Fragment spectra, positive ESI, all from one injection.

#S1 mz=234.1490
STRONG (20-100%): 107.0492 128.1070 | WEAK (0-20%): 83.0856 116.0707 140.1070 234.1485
Ion formula C14H20NO2+; adduct and structure open. Estimated probability 0.99. Retention 3.7 min.
Annotated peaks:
  234.1485 C14H20NO2+ (precursor)
  140.1070 C8H14NO+ loss of C6H6O
  128.1070 C7H14NO+ loss of C7H6O
  107.0492 C7H7O+ loss of C7H13NO

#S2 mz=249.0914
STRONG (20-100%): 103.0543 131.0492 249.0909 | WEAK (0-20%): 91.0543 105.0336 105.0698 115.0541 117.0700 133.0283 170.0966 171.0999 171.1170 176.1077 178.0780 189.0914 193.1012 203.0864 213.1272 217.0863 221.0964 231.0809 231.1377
Ion formula C17H13O2+; adduct and structure open. Estimated probability 1.00. Retention 3.8 min.
Annotated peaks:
  249.0909 C17H13O2+ (precursor)
  231.0809 C17H11O+ loss of H2O
  221.0964 C16H13O+ loss of CO
  193.1012 C15H13+ loss of C2O2
  131.0492 C9H7O+ loss of C8H6O
  115.0541 C9H7+ loss of C8H6O2
  103.0543 C8H7+ loss of C9H6O2

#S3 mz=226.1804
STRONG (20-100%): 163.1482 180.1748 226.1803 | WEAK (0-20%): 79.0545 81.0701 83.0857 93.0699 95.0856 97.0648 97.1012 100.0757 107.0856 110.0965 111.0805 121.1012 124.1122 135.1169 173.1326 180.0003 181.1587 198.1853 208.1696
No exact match. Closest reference: Brassylic acid, O=C(O)CCCCCCCCCCCC(=O)O ([M+H-H2O]+ 227.1642), shifted by -0.9840 (+HN -O). That gives C13H24NO2+. The formula is firmer than the structure. Retention 3.7 min.
Annotated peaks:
  226.1803 C13H24NO2+ (precursor)
  208.1696 C13H22NO+ loss of H2O
  181.1587 C12H21O+ loss of CH3NO
  180.1748 C12H22N+ loss of CH2O2
  173.1326 C13H17+ loss of 2 H2O + NH3
  163.1482 C12H19+ loss of CH5NO2
  135.1169 C10H15+ loss of C3H9NO2
  124.1122 C8H14N+ loss of C5H10O2
  121.1012 C9H13+ loss of C4H11NO2
  111.0805 C7H11O+ loss of C6H13NO
  110.0965 C7H12N+ loss of C6H12O2
  107.0856 C8H11+ loss of C5H13NO2
  100.0757 C5H10NO+ loss of C8H14O
  97.1012 C7H13+ loss of C6H11NO2
  97.0648 C6H9O+ loss of C7H15NO
  95.0856 C7H11+ loss of C6H13NO2
  93.0699 C7H9+ loss of C6H15NO2
  83.0857 C6H11+ loss of C7H13NO2
  81.0701 C6H9+ loss of C7H15NO2
  79.0545 C6H7+ loss of C7H17NO2

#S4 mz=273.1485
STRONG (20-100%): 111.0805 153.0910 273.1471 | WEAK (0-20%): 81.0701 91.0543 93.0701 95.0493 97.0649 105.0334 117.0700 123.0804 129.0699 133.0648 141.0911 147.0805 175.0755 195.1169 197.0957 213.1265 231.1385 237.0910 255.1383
Ion formula C17H21O3+; adduct and structure open. Likely class: Organooxygen compounds. Estimated probability 1.00. Retention 3.4 min.
Annotated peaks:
  273.1471 C17H21O3+ (precursor)
  255.1383 C17H19O2+ loss of H2O
  231.1385 C15H19O2+ loss of C2H2O
  213.1265 C15H17O+ loss of C2H4O2
  197.0957 C14H13O+ loss of C3H8O2
  195.1169 C15H15+ loss of C2H6O3
  175.0755 C11H11O2+ loss of C6H10O
  153.0910 C9H13O2+ loss of C8H8O
  147.0805 C10H11O+ loss of C7H10O2
  133.0648 C9H9O+ loss of C8H12O2
  129.0699 C10H9+ loss of C7H12O3
  123.0804 C8H11O+ loss of C9H10O2
  117.0700 C9H9+ loss of C8H12O3
  111.0805 C7H11O+ loss of C10H10O2
  105.0334 C7H5O+ loss of C10H16O2
  97.0649 C6H9O+ loss of C11H12O2
  95.0493 C6H7O+ loss of C11H14O2
  93.0701 C7H9+ loss of C10H12O3
  81.0701 C6H9+ loss of C11H12O3

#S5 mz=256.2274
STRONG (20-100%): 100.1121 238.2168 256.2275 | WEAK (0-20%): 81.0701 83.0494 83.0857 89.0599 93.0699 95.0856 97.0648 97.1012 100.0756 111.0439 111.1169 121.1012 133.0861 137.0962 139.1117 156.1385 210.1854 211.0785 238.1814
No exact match. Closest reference: 3-hydroxynonanoyl amylamine, CCCCCCC(O)CC(=O)NCCCCC ([M+H]+ 244.2271), shifted by +12.0000 (+C). Likely C15H29NO2, observed as [M+H]+. The formula is firmer than the structure. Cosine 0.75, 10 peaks. Retention 3.8 min.
Annotated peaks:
  256.2275 C15H30NO2+ (precursor)
  238.2168 C15H28NO+ loss of H2O
  156.1385 C9H18NO+ loss of C6H12O
  139.1117 C9H15O+ loss of C6H15NO
  121.1012 C9H13+ loss of C6H17NO2
  100.1121 C6H14N+ loss of C9H16O2
  97.1012 C7H13+ loss of C8H17NO2
  97.0648 C6H9O+ loss of C9H21NO
  95.0856 C7H11+ loss of C8H19NO2
  93.0699 C7H9+ loss of C8H21NO2
  83.0857 C6H11+ loss of C9H19NO2
  81.0701 C6H9+ loss of C9H21NO2

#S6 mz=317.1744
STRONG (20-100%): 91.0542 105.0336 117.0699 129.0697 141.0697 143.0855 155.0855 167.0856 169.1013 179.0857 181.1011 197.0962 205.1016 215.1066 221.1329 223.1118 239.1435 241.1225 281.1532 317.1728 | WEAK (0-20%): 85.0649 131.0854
Ion formula C19H25O4+; adduct and structure open. Estimated probability 1.00. Retention 3.8 min.
Annotated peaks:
  317.1728 C19H25O4+ (precursor)
  281.1532 C19H21O2+ loss of 2 H2O
  241.1225 C16H17O2+ loss of C3H8O2
  239.1435 C17H19O+ loss of C2H6O3
  223.1118 C16H15O+ loss of C3H10O3
  221.1329 C17H17+ loss of C2H8O4
  215.1066 C14H15O2+ loss of C5H10O2
  205.1016 C16H13+ loss of C3H12O4
  197.0962 C14H13O+ loss of C5H12O3
  181.1011 C14H13+ loss of C5H12O4
  169.1013 C13H13+ loss of C6H12O4
  167.0856 C13H11+ loss of C6H14O4
  155.0855 C12H11+ loss of C7H14O4
  143.0855 C11H11+ loss of C8H14O4
  141.0697 C11H9+ loss of C8H16O4
  131.0854 C10H11+ loss of C9H14O4
  129.0697 C10H9+ loss of C9H16O4
  117.0699 C9H9+
  105.0336 C7H5O+
  91.0542 C7H7+
  85.0649 C5H9O+

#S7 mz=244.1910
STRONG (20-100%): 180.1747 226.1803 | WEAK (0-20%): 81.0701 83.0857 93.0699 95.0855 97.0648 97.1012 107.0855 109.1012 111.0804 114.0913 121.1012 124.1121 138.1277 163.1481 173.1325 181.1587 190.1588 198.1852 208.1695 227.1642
C13H26NO3+; most likely C13H25NO3 as [M+H]+. No structure assigned. Likely class: Fatty Acyls. Estimated probability 0.99. Retention 3.7 min.
Chance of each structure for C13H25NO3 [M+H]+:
  13-amino-13-oxotridecanoic acid, NC(=O)CCCCCCCCCCCC(=O)O (in silico), p=21%
  something else, p=79%
Annotated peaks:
  226.1803 C13H24NO2+ loss of H2O
  208.1695 C13H22NO+ loss of 2 H2O
  198.1852 C12H24NO+ loss of CH2O2
  181.1587 C12H21O+ loss of CH5NO2
  180.1747 C12H22N+ loss of CH2O2 + H2O
  173.1325 C13H17+ loss of H9NO3
  163.1481 C12H19+ loss of CH7NO3
  121.1012 C9H13+ loss of C4H13NO3
  107.0855 C8H11+ loss of C5H15NO3
  97.1012 C7H13+ loss of C6H13NO3
  95.0855 C7H11+ loss of C6H15NO3
  83.0857 C6H11+ loss of C7H15NO3
  81.0701 C6H9+ loss of C7H17NO3

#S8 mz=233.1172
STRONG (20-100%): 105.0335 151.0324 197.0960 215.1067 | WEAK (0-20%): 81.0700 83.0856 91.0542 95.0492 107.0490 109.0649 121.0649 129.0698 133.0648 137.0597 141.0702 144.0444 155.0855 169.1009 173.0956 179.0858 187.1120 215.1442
Tentative composition C14H17O3+. Another ion of the same compound would help confirm this. Estimated probability 0.90. Retention 3.8 min.
Annotated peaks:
  215.1067 C14H15O2+ loss of H2O
  197.0960 C14H13O+ loss of 2 H2O
  169.1009 C13H13+ loss of CH2O2 + H2O
  155.0855 C12H11+ loss of C2H6O3
  141.0702 C11H9+ loss of C3H8O3
  137.0597 C8H9O2+ loss of C6H8O
  133.0648 C9H9O+ loss of C5H8O2
  121.0649 C8H9O+ loss of C6H8O2
  109.0649 C7H9O+ loss of C7H8O2
  105.0335 C7H5O+ loss of C7H12O2
  95.0492 C6H7O+ loss of C8H10O2
  91.0542 C7H7+ loss of C7H10O3

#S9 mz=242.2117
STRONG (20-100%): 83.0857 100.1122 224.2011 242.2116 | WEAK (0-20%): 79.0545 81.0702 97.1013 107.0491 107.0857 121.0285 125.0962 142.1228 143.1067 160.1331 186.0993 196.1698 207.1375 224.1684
C14H28NO2+; most likely C14H27NO2 as [M+H]+. No structure assigned. Estimated probability 0.93. Retention 3.5 min.
Chance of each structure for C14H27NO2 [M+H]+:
  O=C(CCCCCCCO)NC1CCCCC1 (in silico), p=15%
  something else, p=85%
Annotated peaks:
  242.2116 C14H28NO2+ (precursor)
  224.2011 C14H26NO+ loss of H2O
  196.1698 C12H22NO+ loss of C2H6O
  142.1228 C8H16NO+ loss of C6H12O
  125.0962 C8H13O+ loss of C6H15NO
  107.0857 C8H11+ loss of C6H17NO2
  100.1122 C6H14N+ loss of C8H14O2
  97.1013 C7H13+ loss of C7H15NO2
  83.0857 C6H11+ loss of C8H17NO2

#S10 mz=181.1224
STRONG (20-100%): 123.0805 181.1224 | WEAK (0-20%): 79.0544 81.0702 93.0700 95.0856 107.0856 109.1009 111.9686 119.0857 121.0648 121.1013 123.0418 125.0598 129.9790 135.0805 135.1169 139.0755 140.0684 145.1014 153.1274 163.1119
Tentative: Dihydroactinidiolide (C11H16O2, [M+H]+), CC1(C)CCCC2(C)OC(=O)C=C12, or a close isomer. Class: Organoheterocyclic compounds / Benzofurans. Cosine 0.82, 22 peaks. Retention 3.9 min.
Annotated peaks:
  181.1224 C11H17O2+ (precursor)
  163.1119 C11H15O+ loss of H2O
  153.1274 C10H17O+ loss of CO
  145.1014 C11H13+ loss of 2 H2O
  139.0755 C8H11O2+ loss of C3H6
  135.1169 C10H15+ loss of CH2O2
  125.0598 C7H9O2+ loss of C4H8
  123.0805 C8H11O+ loss of C3H6O
  121.1013 C9H13+ loss of C2H4O2
  121.0648 C8H9O+ loss of C3H8O
  119.0857 C9H11+ loss of C2H6O2
  109.1009 C8H13+ loss of C3H4O2
  107.0856 C8H11+ loss of C3H6O2
  95.0856 C7H11+ loss of C4H6O2
  93.0700 C7H9+ loss of C4H8O2
  81.0702 C6H9+ loss of C5H8O2
  79.0544 C6H7+ loss of C5H10O2

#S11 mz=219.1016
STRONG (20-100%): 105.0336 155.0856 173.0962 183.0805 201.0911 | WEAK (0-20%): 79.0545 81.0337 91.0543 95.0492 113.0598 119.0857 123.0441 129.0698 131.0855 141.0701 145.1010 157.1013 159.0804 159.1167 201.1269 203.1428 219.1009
Ion formula C13H15O3+; adduct and structure open. Estimated probability 1.00. Retention 3.5 min.
Annotated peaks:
  219.1009 C13H15O3+ (precursor)
  201.0911 C13H13O2+ loss of H2O
  183.0805 C13H11O+ loss of 2 H2O
  173.0962 C12H13O+ loss of CH2O2
  155.0856 C12H11+ loss of CH2O2 + H2O
  129.0698 C10H9+ loss of C3H6O3
  123.0441 C7H7O2+ loss of C6H8O
  105.0336 C7H5O+ loss of C6H10O2
  95.0492 C6H7O+ loss of C7H8O2
  91.0543 C7H7+ loss of C6H8O3
  79.0545 C6H7+ loss of C7H8O3

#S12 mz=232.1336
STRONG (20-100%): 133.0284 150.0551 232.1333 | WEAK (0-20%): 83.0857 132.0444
C14H18NO2+; most likely C14H17NO2 as [M+H]+. No structure assigned. Estimated probability 0.99. Retention 3.5 min.
Chance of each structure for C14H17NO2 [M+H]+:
  3-(cyclohexylamino)-3H-2-benzofuran-1-one, O=C1OC(NC2CCCCC2)c2ccccc21, p=31%
  2-cyclohexyl-3-hydroxy-3H-isoindol-1-one, O=C1c2ccccc2C(O)N1C1CCCCC1, p=3%
  something else, p=66%
Annotated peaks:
  232.1333 C14H18NO2+ (precursor)
  150.0551 C8H8NO2+ loss of C6H10
  133.0284 C8H5O2+ loss of C6H13N
  132.0444 C8H6NO+ loss of C6H12O
  83.0857 C6H11+ loss of C8H7NO2

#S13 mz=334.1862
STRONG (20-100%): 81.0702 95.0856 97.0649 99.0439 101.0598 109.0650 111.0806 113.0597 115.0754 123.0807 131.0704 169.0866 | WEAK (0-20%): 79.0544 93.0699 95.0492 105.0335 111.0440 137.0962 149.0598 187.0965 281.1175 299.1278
C15H28NO7+; most likely C15H24O7 as [M+NH4]+. No structure assigned. Estimated probability 0.91. Retention 3.5 min.
Annotated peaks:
  187.0965 C9H15O4+ loss of C6H13NO3
  169.0866 C9H13O3+ loss of C6H15NO4
  149.0598 C9H9O2+ loss of C6H19NO5
  137.0962 C9H13O+ loss of C6H15NO6
  131.0704 C6H11O3+
  123.0807 C8H11O+
  115.0754 C6H11O2+
  113.0597 C6H9O2+
  111.0806 C7H11O+
  111.0440 C6H7O2+
  109.0650 C7H9O+
  105.0335 C7H5O+
  101.0598 C5H9O2+
  99.0439 C5H7O2+
  97.0649 C6H9O+
  95.0856 C7H11+
  95.0492 C6H7O+
  93.0699 C7H9+
  81.0702 C6H9+
  79.0544 C6H7+

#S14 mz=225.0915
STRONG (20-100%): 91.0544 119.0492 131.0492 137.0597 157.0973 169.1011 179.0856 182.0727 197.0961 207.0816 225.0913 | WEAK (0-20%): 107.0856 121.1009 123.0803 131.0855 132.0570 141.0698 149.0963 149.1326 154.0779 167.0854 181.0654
Ion formula C15H13O2+; adduct and structure open. Possibly formed in the source. Estimated probability 0.95. Retention 3.4 min.
Annotated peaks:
  225.0913 C15H13O2+ (precursor)
  207.0816 C15H11O+ loss of H2O
  197.0961 C14H13O+ loss of CO
  182.0727 C13H10O+•
  181.0654 C13H9O+ loss of C2H4O
  179.0856 C14H11+ loss of CH2O2
  169.1011 C13H13+ loss of C2O2
  167.0854 C13H11+ loss of C2H2O2
  154.0779 C12H10+•
  141.0698 C11H9+ loss of C4H4O2
  137.0597 C8H9O2+ loss of C7H4
  132.0570 C9H8O+•
  131.0492 C9H7O+ loss of C6H6O
  119.0492 C8H7O+ loss of C7H6O
  91.0544 C7H7+ loss of C8H6O2

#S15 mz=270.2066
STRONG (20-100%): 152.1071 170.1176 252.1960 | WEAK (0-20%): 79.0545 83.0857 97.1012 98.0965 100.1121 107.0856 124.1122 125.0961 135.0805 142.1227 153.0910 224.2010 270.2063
C15H28NO3+; most likely C15H27NO3 as [M+H]+. No structure assigned. Estimated probability 0.98. Retention 3.8 min.
Annotated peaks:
  270.2063 C15H28NO3+ (precursor)
  252.1960 C15H26NO2+ loss of H2O
  170.1176 C9H16NO2+ loss of C6H12O
  152.1071 C9H14NO+ loss of C6H14O2
  124.1122 C8H14N+ loss of C7H14O3
  107.0856 C8H11+ loss of C7H17NO3
  100.1121 C6H14N+ loss of C9H14O3
  83.0857 C6H11+ loss of C9H17NO3

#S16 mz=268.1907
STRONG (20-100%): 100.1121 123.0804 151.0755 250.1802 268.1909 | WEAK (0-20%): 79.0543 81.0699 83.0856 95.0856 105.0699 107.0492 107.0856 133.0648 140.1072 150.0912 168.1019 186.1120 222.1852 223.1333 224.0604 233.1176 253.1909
Ion formula C15H26NO3+; adduct and structure open. Estimated probability 1.00. Retention 3.4 min.
Annotated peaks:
  268.1909 C15H26NO3+ (precursor)
  250.1802 C15H24NO2+ loss of H2O
  223.1333 C13H19O3+ loss of C2H7N
  222.1852 C14H24NO+ loss of CH2O2
  168.1019 C9H14NO2+ loss of C6H12O
  151.0755 C9H11O2+ loss of C6H15NO
  150.0912 C9H12NO+ loss of C6H14O2
  140.1072 C8H14NO+ loss of C7H12O2
  133.0648 C9H9O+ loss of C6H17NO2
  123.0804 C8H11O+ loss of C7H15NO2
  105.0699 C8H9+ loss of C7H17NO3
  100.1121 C6H14N+ loss of C9H12O3
  95.0856 C7H11+ loss of C8H15NO3
  83.0856 C6H11+ loss of C9H15NO3
  79.0543 C6H7+ loss of C9H19NO3

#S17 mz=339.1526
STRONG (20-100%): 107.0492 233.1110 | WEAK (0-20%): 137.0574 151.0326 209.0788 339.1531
C20H23N2OS+; most likely C20H22N2OS as [M+H]+. No structure assigned. Estimated probability 0.99. Retention 3.6 min.
Annotated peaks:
  339.1531 C20H23N2OS+ (precursor)
  233.1110 C13H17N2S+ loss of C7H6O
  151.0326 C7H7N2S+ loss of C13H16O
  107.0492 C7H7O+

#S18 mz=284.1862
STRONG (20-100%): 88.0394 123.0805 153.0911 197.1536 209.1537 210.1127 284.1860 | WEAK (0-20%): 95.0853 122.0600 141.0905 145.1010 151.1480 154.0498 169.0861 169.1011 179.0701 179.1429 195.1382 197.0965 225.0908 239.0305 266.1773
Tentative composition C15H26NO4+. Estimated probability 0.82. Retention 3.8 min.
Annotated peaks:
  284.1860 C15H26NO4+ (precursor)
  210.1127 C11H16NO3+ loss of C4H10O
  209.1537 C13H21O2+ loss of C2H5NO2
  197.1536 C12H21O2+ loss of C3H5NO2
  195.1382 C12H19O2+ loss of C3H7NO2
  179.1429 C12H19O+ loss of C3H7NO3
  169.1011 C13H13+ loss of C2H13NO4
  169.0861 C9H13O3+ loss of C6H13NO
  154.0498 C7H8NO3+ loss of C8H18O
  153.0911 C9H13O2+ loss of C6H13NO2
  151.1480 C11H19+ loss of C4H7NO4
  145.1010 C11H13+ loss of C4H13NO4
  141.0905 C8H13O2+ loss of C7H13NO2
  123.0805 C8H11O+ loss of C7H15NO3
  122.0600 C7H8NO+ loss of C8H18O3
  95.0853 C7H11+ loss of C8H15NO4
  88.0394 C3H6NO2+ loss of C12H20O2

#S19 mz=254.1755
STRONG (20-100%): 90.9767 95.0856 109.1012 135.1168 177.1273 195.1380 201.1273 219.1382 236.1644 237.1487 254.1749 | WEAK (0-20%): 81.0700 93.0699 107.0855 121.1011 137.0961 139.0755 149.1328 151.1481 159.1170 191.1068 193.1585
Ion formula C14H24NO3+; adduct and structure open. Estimated probability 1.00. Retention 3.6 min.
Annotated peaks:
  254.1749 C14H24NO3+ (precursor)
  237.1487 C14H21O3+ loss of NH3
  236.1644 C14H22NO2+ loss of H2O
  219.1382 C14H19O2+ loss of H2O + NH3
  201.1273 C14H17O+ loss of 2 H2O + NH3
  195.1380 C12H19O2+ loss of C2H5NO
  193.1585 C13H21O+ loss of CH3NO2
  191.1068 C12H15O2+ loss of C2H9NO
  177.1273 C12H17O+ loss of C2H7NO2
  159.1170 C12H15+ loss of C2H9NO3
  151.1481 C11H19+ loss of C3H5NO3
  149.1328 C11H17+ loss of C3H7NO3
  139.0755 C8H11O2+ loss of C6H13NO
  137.0961 C9H13O+ loss of C5H11NO2
  135.1168 C10H15+ loss of C4H9NO3
  121.1011 C9H13+ loss of C5H11NO3
  109.1012 C8H13+ loss of C6H11NO3
  107.0855 C8H11+ loss of C6H13NO3
  95.0856 C7H11+ loss of C7H13NO3
  93.0699 C7H9+ loss of C7H15NO3
  81.0700 C6H9+ loss of C8H15NO3

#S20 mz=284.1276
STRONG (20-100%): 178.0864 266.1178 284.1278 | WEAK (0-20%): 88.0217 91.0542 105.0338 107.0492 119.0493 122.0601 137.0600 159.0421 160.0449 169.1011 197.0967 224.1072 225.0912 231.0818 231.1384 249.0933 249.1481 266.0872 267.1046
Ion formula C17H18NO3+; adduct and structure open. Estimated probability 0.99. Retention 3.7 min.
Annotated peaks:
  284.1278 C17H18NO3+ (precursor)
  266.1178 C17H16NO2+ loss of H2O
  225.0912 C15H13O2+ loss of C2H5NO
  197.0967 C14H13O+ loss of C3H5NO2
  178.0864 C10H12NO2+ loss of C7H6O
  169.1011 C13H13+ loss of C4H5NO3
  137.0600 C8H9O2+ loss of C9H9NO
  119.0493 C8H7O+ loss of C9H11NO2
  107.0492 C7H7O+ loss of C10H11NO2
  105.0338 C7H5O+ loss of C10H13NO2

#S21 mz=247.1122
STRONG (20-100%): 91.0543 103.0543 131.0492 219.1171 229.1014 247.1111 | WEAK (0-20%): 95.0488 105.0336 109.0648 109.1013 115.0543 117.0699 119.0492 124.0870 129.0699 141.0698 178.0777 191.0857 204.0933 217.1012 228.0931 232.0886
Ion formula C18H15O+; adduct and structure open. Estimated probability 1.00. Retention 3.5 min.
Annotated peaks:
  247.1111 C18H15O+ (precursor)
  229.1014 C18H13+ loss of H2O
  219.1171 C17H15+ loss of CO
  217.1012 C17H13+ loss of CH2O
  191.0857 C15H11+ loss of C3H4O
  131.0492 C9H7O+ loss of C9H8
  129.0699 C10H9+ loss of C8H6O
  119.0492 C8H7O+ loss of C10H8
  117.0699 C9H9+ loss of C9H6O
  115.0543 C9H7+ loss of C9H8O
  105.0336 C7H5O+ loss of C11H10
  103.0543 C8H7+ loss of C10H8O
  91.0543 C7H7+ loss of C11H8O

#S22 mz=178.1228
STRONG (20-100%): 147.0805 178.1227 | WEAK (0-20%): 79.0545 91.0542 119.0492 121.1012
Ion formula C11H16NO+; adduct and structure open. Estimated probability 1.00. Retention 3.6 min.
Annotated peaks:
  178.1227 C11H16NO+ (precursor)
  147.0805 C10H11O+ loss of CH5N
  121.1012 C9H13+ loss of C2H3NO
  79.0545 C6H7+ loss of C5H9NO

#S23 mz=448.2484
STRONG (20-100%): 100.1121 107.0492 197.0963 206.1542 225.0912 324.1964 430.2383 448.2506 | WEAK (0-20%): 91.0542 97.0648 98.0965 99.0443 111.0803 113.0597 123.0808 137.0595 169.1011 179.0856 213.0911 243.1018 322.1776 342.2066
Tentative composition C28H34NO4+. Estimated probability 0.56. Retention 3.5 min.
Annotated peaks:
  448.2506 C28H34NO4+ (precursor)
  430.2383 C28H32NO3+ loss of H2O
  342.2066 C21H28NO3+ loss of C7H6O
  324.1964 C21H26NO2+ loss of C7H8O2
  243.1018 C15H15O3+
  225.0912 C15H13O2+
  213.0911 C14H13O2+
  206.1542 C13H20NO+
  197.0963 C14H13O+
  179.0856 C14H11+
  169.1011 C13H13+
  137.0595 C8H9O2+
  123.0808 C8H11O+
  113.0597 C6H9O2+
  111.0803 C7H11O+
  107.0492 C7H7O+
  100.1121 C6H14N+
  98.0965 C6H12N+
  97.0648 C6H9O+
  91.0542 C7H7+

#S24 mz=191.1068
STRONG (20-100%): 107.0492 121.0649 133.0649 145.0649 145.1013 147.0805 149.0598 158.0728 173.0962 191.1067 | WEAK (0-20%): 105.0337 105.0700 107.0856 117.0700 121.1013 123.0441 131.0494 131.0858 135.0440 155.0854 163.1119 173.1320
Ion formula C12H15O2+; adduct and structure open. Estimated probability 1.00. Retention 3.4 min.
Annotated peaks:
  191.1067 C12H15O2+ (precursor)
  173.0962 C12H13O+ loss of H2O
  163.1119 C11H15O+ loss of CO
  158.0728 C11H10O+•
  155.0854 C12H11+ loss of 2 H2O
  149.0598 C9H9O2+ loss of C3H6
  147.0805 C10H11O+ loss of C2H4O
  145.1013 C11H13+ loss of CH2O2
  145.0649 C10H9O+ loss of C2H6O
  135.0440 C8H7O2+ loss of C4H8
  133.0649 C9H9O+ loss of C3H6O
  131.0858 C10H11+ loss of C2H4O2
  131.0494 C9H7O+ loss of C3H8O
  123.0441 C7H7O2+ loss of C5H8
  121.1013 C9H13+ loss of C3H2O2
  121.0649 C8H9O+ loss of C4H6O
  117.0700 C9H9+ loss of C3H6O2
  107.0856 C8H11+ loss of C4H4O2
  107.0492 C7H7O+ loss of C5H8O
  105.0700 C8H9+ loss of C4H6O2
  105.0337 C7H5O+ loss of C5H10O

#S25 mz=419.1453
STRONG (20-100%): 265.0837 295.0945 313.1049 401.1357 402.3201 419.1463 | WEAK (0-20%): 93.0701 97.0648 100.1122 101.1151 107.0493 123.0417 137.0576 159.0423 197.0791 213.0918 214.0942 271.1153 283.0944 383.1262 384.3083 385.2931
C23H24NaO6+; most likely C23H24O6 as [M+Na]+. No structure assigned. Likely class: Benzene and substituted derivatives. Another ion of the same compound would help confirm this. Estimated probability 0.92. Retention 3.6 min.
Annotated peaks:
  419.1463 C23H24NaO6+ (precursor)
  401.1357 C23H22NaO5+ loss of H2O
  313.1049 C16H18NaO5+ loss of C7H6O
  295.0945 C16H16NaO4+ loss of C7H8O2
  283.0944 C15H16NaO4+ loss of C8H8O2
  265.0837 C15H14NaO3+ loss of C8H10O3
  197.0791 C8H14NaO4+
  159.0423 C8H8NaO2+
  123.0417 C5H8NaO2+
  107.0493 C7H7O+
  97.0648 C6H9O+

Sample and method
Sample origin: Marinobacter
Acquired on: Q Exactive
Preparation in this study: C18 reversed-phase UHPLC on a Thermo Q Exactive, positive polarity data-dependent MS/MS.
Project: Bacterial inhibitory zone exp 20190118
